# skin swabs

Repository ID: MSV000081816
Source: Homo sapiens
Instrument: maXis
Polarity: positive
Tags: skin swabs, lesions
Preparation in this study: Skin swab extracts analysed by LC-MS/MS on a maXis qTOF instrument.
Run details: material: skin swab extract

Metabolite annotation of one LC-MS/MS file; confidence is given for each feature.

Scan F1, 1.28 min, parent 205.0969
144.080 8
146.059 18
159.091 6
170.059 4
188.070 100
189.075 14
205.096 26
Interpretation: The ion is C11H13N2O2+. Class: Indoles and derivatives. Confidence 1.00.
Peak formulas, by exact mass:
  144.080 C10H10N+
  146.059 C9H8NO+
  159.091 C10H11N2+
  170.059 C11H8NO+
  188.070 C11H10NO2+
  205.096 precursor

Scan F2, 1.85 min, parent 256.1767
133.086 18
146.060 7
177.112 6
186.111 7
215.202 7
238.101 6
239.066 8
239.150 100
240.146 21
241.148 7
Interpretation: The ion is C10H26NO6+. Confidence 1.00.
Peak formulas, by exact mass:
  133.086 C6H13O3+
  177.112 C8H17O4+
  186.111 C9H16NO3+
  239.150 C10H23O6+
  240.146 C9H22NO6+

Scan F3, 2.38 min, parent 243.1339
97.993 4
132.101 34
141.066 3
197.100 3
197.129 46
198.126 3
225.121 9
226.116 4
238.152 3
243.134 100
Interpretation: The ion is C11H19N2O4+. Class: Carboxylic acids and derivatives. Confidence 1.00.
Peak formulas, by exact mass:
  132.101 C6H14NO2+
  141.066 C6H9N2O2+
  197.129 C10H17N2O2+
  225.121 C11H17N2O3+
  243.134 precursor

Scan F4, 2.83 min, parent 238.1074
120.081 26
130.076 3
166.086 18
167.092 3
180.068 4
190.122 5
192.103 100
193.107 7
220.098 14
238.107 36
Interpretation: The ion is C12H16NO4+. Class: Carboxylic acids and derivatives. Confidence 1.00.
Peak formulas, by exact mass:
  120.081 C8H10N+
  166.086 C9H12NO2+
  192.103 C11H14NO2+
  220.098 C12H14NO3+
  238.107 precursor

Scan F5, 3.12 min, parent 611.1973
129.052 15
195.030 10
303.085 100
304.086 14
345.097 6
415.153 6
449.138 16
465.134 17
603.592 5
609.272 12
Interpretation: The ion is C28H35O15+. Confidence 0.99.
Peak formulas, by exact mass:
  195.030 C9H7O5+
  303.085 C16H15O6+
  345.097 C18H17O7+
  415.153 C26H23O5+
  465.134 C22H25O11+
Structure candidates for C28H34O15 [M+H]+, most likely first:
  Hesperidin, COc1ccc(C2CC(=O)c3c(O)cc(OC4OC(COC5OC(C)C(O)C(O)C5O)C(O)C(O)C4O)cc3O2)cc1O, p=0.10
  COc1cc(O)cc(C2CC(=O)c3c(O)cc(OC4OC(CO)C(O)C(O)C4OC4OC(C)C(O)C(O)C4O)cc3O2)c1, p=0.05
  COc1ccc(C2CC(=O)c3c(O)cc(OC4OC(C)C(O)C(O)C4OC4OC(CO)C(O)C(O)C4O)cc3O2)cc1O, p=0.04
  Neohesperidin, COc1ccc(C2CC(=O)c3c(O)cc(OC4OC(CO)C(O)C(O)C4OC4OC(C)C(O)C(O)C4O)cc3O2)cc1O, p=0.03
  other, p=0.78

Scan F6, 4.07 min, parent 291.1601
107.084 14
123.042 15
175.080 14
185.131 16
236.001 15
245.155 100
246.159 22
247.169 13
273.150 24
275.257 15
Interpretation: Tentative composition C17H23O4+. Confidence 0.72.
Peak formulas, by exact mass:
  107.084 C8H11+
  123.042 C7H7O2+
  185.131 C14H17+
  245.155 C16H21O2+
  247.169 C16H23O2+
  273.150 C17H21O3+

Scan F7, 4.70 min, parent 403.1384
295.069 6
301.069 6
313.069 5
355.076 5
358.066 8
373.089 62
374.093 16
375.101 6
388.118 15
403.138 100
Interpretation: Ion C21H23O8+, likely [M+H]+ of C21H22O8; structure open. Confidence 0.96.
Peak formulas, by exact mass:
  301.069 C16H13O6+
  313.069 C17H13O6+
  373.089 C19H17O8+
  403.138 precursor
Structure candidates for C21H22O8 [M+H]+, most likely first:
  Nobiletin, COc1ccc(-c2cc(=O)c3c(OC)c(OC)c(OC)c(OC)c3o2)cc1OC, p=0.07
  Hexamethylquercetagetin, COc1ccc(-c2oc3cc(OC)c(OC)c(OC)c3c(=O)c2OC)cc1OC, p=0.06
  COc1ccc(OC)c(-c2cc(=O)c3c(OC)c(OC)c(OC)c(OC)c3o2)c1, p=0.04
  other, p=0.83

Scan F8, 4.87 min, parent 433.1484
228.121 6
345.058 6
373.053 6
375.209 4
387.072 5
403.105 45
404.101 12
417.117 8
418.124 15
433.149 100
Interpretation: Ion C22H25O9+, likely [M+H]+ of C22H24O9; structure open. Class: Flavonoids. Confidence 0.91.
Peak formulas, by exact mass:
  345.058 C17H13O8+
  403.105 C20H19O9+
  417.117 C21H21O9+
  433.149 precursor

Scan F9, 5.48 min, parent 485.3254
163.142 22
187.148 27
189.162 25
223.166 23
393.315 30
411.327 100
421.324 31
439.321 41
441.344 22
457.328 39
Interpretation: The ion is C30H45O5+. Confidence 0.96.
Peak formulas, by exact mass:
  187.148 C14H19+
  189.162 C14H21+
  223.166 C14H23O2+
  393.315 C28H41O+
  411.327 C28H43O2+
  439.321 C29H43O3+
  457.328 C29H45O4+

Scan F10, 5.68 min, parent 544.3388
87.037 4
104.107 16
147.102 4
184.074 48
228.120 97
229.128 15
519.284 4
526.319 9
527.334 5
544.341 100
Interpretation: Lipid: LPC 20:4 (C28H50NO7P, [M+H]+). Double-bond position and branching are not determined.
Peak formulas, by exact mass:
  104.107 C5H14NO+
  147.102 C7H15O3+
  228.120 C11H18NO4+
  544.341 precursor

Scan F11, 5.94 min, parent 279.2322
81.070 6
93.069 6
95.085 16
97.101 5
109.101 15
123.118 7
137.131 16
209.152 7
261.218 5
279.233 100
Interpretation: Level 3: C18H30O2 | [M+H]+ | FA 18:3 or isomer.
Peak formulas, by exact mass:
  81.070 C6H9+
  93.069 C7H9+
  95.085 C7H11+
  97.101 C7H13+
  109.101 C8H13+
  123.118 C9H15+
  137.131 C10H17+
  209.152 C13H21O2+
  261.218 C18H29O+
  279.233 precursor

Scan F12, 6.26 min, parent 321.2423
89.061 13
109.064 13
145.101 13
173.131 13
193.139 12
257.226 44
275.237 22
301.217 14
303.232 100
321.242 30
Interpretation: The ion is C20H33O3+. Confidence 1.00.
Peak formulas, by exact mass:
  109.064 C7H9O+
  145.101 C11H13+
  173.131 C13H17+
  257.226 C19H29+
  275.237 C19H31O+
  303.232 C20H31O2+
  321.242 precursor

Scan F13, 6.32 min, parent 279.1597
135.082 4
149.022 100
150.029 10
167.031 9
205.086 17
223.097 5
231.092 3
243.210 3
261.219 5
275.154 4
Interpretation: Ion C16H23O4+, likely [M+H]+ of C16H22O4; structure open. Class: Benzene and substituted derivatives. Confidence 0.97.
Peak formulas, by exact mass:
  135.082 C9H11O+
  149.022 C8H5O3+
  205.086 C12H13O3+
  223.097 C12H15O4+

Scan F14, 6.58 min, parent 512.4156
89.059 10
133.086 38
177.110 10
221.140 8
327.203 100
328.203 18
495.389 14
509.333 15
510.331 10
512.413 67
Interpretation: Ion C26H58NO8+, likely [M+NH4]+ of C26H54O8; structure open. Class: Organooxygen compounds. Confidence 0.90.
Peak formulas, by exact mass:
  89.059 C4H9O2+
  133.086 C6H13O3+
  177.110 C8H17O4+
  327.203 C14H31O8+
  495.389 C26H55O8+
  512.413 precursor
Structure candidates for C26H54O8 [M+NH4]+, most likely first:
  Dodecylheptaglycol, CCCCCCCCCCCCOCCOCCOCCOCCOCCOCCOCCO, p=0.18
  CCCCCCCCCCC(C)OCCOCCOCCOCCOCCOCCOCCO (in silico), p=0.07
  CCCCCCCC(CCCC)OCCOCCOCCOCCOCCOCCOCCO, p=0.06
  other, p=0.69

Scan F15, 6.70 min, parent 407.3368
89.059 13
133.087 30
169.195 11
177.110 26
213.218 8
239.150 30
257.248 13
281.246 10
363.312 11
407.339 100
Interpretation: The ion is C22H47O6+. Possibly formed in the source. Confidence 1.00.
Peak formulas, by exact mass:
  169.195 C12H25+
  239.150 C10H23O6+
  257.248 C16H33O2+
  363.312 C20H43O5+
  407.339 precursor

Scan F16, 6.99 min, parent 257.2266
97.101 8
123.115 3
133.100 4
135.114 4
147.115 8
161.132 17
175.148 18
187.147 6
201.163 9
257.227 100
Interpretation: The ion is C19H29+. Confidence 0.99.
Peak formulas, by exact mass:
  97.101 C7H13+
  123.115 C9H15+
  133.100 C10H13+
  147.115 C11H15+
  161.132 C12H17+
  175.148 C13H19+
  187.147 C14H19+
  201.163 C15H21+
  257.227 precursor

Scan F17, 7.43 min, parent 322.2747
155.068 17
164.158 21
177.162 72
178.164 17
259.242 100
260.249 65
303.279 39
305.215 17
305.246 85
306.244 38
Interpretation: The ion is C20H36NO2+. Confidence 0.94.
Peak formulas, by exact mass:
  177.162 C13H21+
  259.242 C19H31+
  305.246 C20H33O2+
  306.244 C19H32NO2+
